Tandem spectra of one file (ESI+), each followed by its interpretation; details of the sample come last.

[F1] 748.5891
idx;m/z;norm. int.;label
1;184.074;100;
2;605.553;21;C39H73O4+
3;606.554;14;C35H77NO4P+
4;185.076;10;
5;748.583;7;precursor
6;265.253;4;C18H33O+
7;746.608;3;
8;607.557;3;
9;608.575;3;
10;111.122;3;
11;106.917;2;
12;125.000;2;
13;219.910;2;
14;82.036;2;
15;95.085;2;
16;179.184;2;
17;155.010;2;
18;340.350;2;
19;108.088;2;
20;117.092;2;
21;233.901;2;
Interpretation: Lipid PC 33:0 (C41H82NO8P, [M+H]+); chains and positions are not fixed. Confidence 0.92. Elutes at 13.0 min.

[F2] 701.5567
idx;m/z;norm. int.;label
1;184.072;100;C5H15NO4P+
2;339.292;15;
3;313.275;11;
4;185.074;8;
5;336.193;7;
6;463.954;7;
7;438.375;6;
8;478.336;6;
9;125.000;6;C2H6O4P+
10;184.106;6;
11;292.296;6;
12;254.089;5;
13;322.806;5;
14;338.192;5;
15;492.219;5;
16;184.047;5;
17;252.040;5;
18;264.160;5;C15H22NO3+
19;531.682;5;
20;658.442;5;
21;183.866;5;
22;509.887;5;
23;564.534;5;C36H70NO3+
24;356.206;5;
25;517.103;5;
26;214.172;5;
27;334.159;5;
28;239.228;5;
29;340.292;5;
30;377.229;5;
31;218.998;5;
32;475.851;5;
33;107.986;4;
34;313.960;4;
35;184.984;4;
36;259.082;4;C10H16N2O4P+
Interpretation: sphingomyelin; SM 34:2;O2; C39H77N2O6P; [M+H]+. Elutes at 12.1 min.

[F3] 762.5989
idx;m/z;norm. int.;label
1;184.073;100;C5H15NO4P+
2;185.078;7;
3;124.998;5;C2H6O4P+
4;760.587;4;
5;762.599;4;precursor
6;577.518;3;
7;186.082;3;
8;149.136;2;
9;578.519;2;
10;560.413;2;
11;168.039;2;
12;184.044;2;
Interpretation: Level 3: PC 34:0 | C42H84NO8P | [M+H]+. Elutes at 11.2 min.

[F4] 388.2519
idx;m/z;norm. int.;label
1;133.085;100;C6H13O3+
2;205.089;47;
3;177.110;37;C8H17O4+
4;371.223;15;
5;183.075;9;
6;221.135;7;
7;161.063;6;
8;134.088;5;
9;233.067;4;
10;327.198;4;
11;178.113;4;
12;283.171;3;
13;239.144;3;
14;89.059;3;
15;131.069;3;
16;195.121;3;
17;151.096;3;
18;206.093;2;
19;372.228;2;
20;277.091;2;
Interpretation: [M+NH4]+ of C16H34O9: Octaethylene glycol, OCCOCCOCCOCCOCCOCCOCCOCCO, or an isomer much like it. Confidence 0.91. Elutes at 3.0 min.
Candidates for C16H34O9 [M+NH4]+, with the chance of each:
  Octaethylene glycol, OCCOCCOCCOCCOCCOCCOCCOCCO, p=34%
  something else, p=66%

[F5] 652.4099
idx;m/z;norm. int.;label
1;133.086;100;C6H13O3+
2;177.111;75;C8H17O4+
3;221.135;28;
4;175.099;25;
5;636.383;22;C27H58NO15+ loss of CH4
6;171.113;22;
7;265.163;22;C12H25O6+
8;200.141;20;
9;635.384;20;C28H59O15+ loss of NH3
10;214.153;18;
11;217.138;17;
12;135.092;17;
13;134.086;16;
14;219.125;16;
15;652.405;16;precursor
16;384.231;15;
17;213.160;15;
18;141.103;15;
19;129.100;14;
20;157.129;14;
21;179.110;14;
22;353.221;14;
23;459.277;13;C20H43O11+
24;202.088;13;
25;271.157;13;
26;136.037;12;
27;529.337;12;
28;538.258;12;
29;132.996;12;
30;216.097;12;
31;359.250;12;
32;637.399;12;
33;141.063;11;
34;241.093;11;C8H17O8+
35;449.237;11;
36;547.333;11;C24H51O13+
Interpretation: Ion formula C28H62NO15+; adduct and structure open. Confidence 0.92. Elutes at 4.0 min.

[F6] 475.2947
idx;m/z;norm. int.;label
1;307.109;100;C16H20O4P+
2;251.046;91;C12H12O4P+
3;363.172;75;C20H28O4P+
4;364.174;24;
5;308.114;21;
6;473.323;11;
7;419.236;10;C24H36O4P+ loss of C4H8
8;307.148;9;
9;365.213;7;
10;252.088;7;
11;284.237;7;
12;365.184;6;C20H30O4P+
13;154.043;5;
14;225.267;5;
15;195.105;5;
16;251.003;5;
17;239.111;5;
18;188.020;5;
19;116.057;4;
20;443.797;4;
21;156.970;4;
22;471.352;4;
23;285.246;4;
24;171.005;4;
25;411.821;4;
26;182.054;4;
27;225.924;4;
28;343.977;4;
29;147.140;4;
30;175.015;4;C6H8O4P+
31;184.819;4;
32;210.945;4;
33;133.102;4;
34;359.696;4;
35;252.053;4;
36;329.908;4;
Interpretation: C28H44O4P+; most likely C28H43O4P as [M+H]+. No structure assigned. Class: Organic phosphoric acids and derivatives. Confidence 0.94. Elutes at 11.7 min.
Candidates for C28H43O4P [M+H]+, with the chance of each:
  bis(2,4-ditert-butylphenyl) hydrogen phosphate, CC(C)(C)c1ccc(OP(=O)(O)Oc2ccc(C(C)(C)C)cc2C(C)(C)C)c(C(C)(C)C)c1, p=39%
  something else, p=61%

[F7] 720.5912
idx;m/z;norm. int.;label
1;184.074;100;
2;361.277;22;
3;185.077;13;
4;364.266;9;
5;279.269;6;C19H35O+
6;266.283;5;C18H36N+
7;124.997;5;
8;157.098;5;
9;107.084;4;C8H11+
10;256.273;4;
11;556.528;4;
12;583.515;4;
13;262.902;4;
14;91.067;4;
15;91.051;3;
16;367.152;3;
17;717.985;3;
18;269.231;3;
19;121.097;3;
20;284.812;3;
21;285.809;3;
22;179.032;3;
23;189.163;3;
24;720.588;3;precursor
25;129.054;3;
26;265.273;3;
27;288.987;3;
28;641.086;3;
29;155.067;3;
30;164.909;3;
31;119.093;3;
32;185.102;3;
33;237.223;3;
34;147.117;3;
35;242.119;3;
36;454.298;3;
Interpretation: Level 3: PC O-32:0 | C40H82NO7P | [M+H]+. Sum composition; the individual chains are not resolved. Elutes at 13.5 min.

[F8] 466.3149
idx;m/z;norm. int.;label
1;412.283;100;C26H38NO3+ loss of 3 H2O
2;319.242;73;C24H31+
3;337.250;71;C24H33O+
4;199.148;63;C15H19+
5;158.080;59;C7H12NO3+
6;209.132;47;C16H17+
7;227.144;45;C16H19O+
8;413.290;38;C23H41O6+ loss of C3H3N
9;171.113;26;
10;107.083;24;
11;263.177;23;
12;227.177;21;C17H23+
13;309.258;21;C23H33+
14;137.094;21;
15;338.254;21;
16;241.192;19;C18H25+
17;105.071;19;C8H9+
18;159.117;18;C12H15+
19;295.210;18;C14H31O6+
20;173.133;18;C13H17+
21;243.173;18;C17H23O+
22;200.151;17;
23;213.166;17;
24;183.112;17;
25;147.116;17;C11H15+
26;214.166;16;
27;189.121;16;
28;136.121;16;
29;320.247;16;
30;230.159;15;
31;252.078;15;
32;161.135;15;
33;293.223;15;
34;145.099;14;
35;176.122;14;
36;124.082;14;
Interpretation: Ion formula C26H44NO6+; adduct and structure open. Class: Steroids and steroid derivatives. Confidence 1.00. Elutes at 6.2 min.

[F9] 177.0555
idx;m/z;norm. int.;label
1;149.024;100;C8H5O3+ loss of C2H4
2;121.029;29;C7H5O2+ loss of C3H4O
3;150.027;11;
4;122.031;3;
5;93.034;3;
Interpretation: Ion formula C10H9O3+; adduct and structure open. Confidence 1.00. Elutes at 6.8 min.
Candidates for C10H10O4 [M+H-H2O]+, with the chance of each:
  Monoethyl phthalate, CCOC(=O)c1ccccc1C(=O)O, p=22%
  something else, p=78%

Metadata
Organism: Homo sapiens
MS platform: maXis
Run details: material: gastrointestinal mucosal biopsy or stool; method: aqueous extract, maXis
Dataset: Human dataset
Accession: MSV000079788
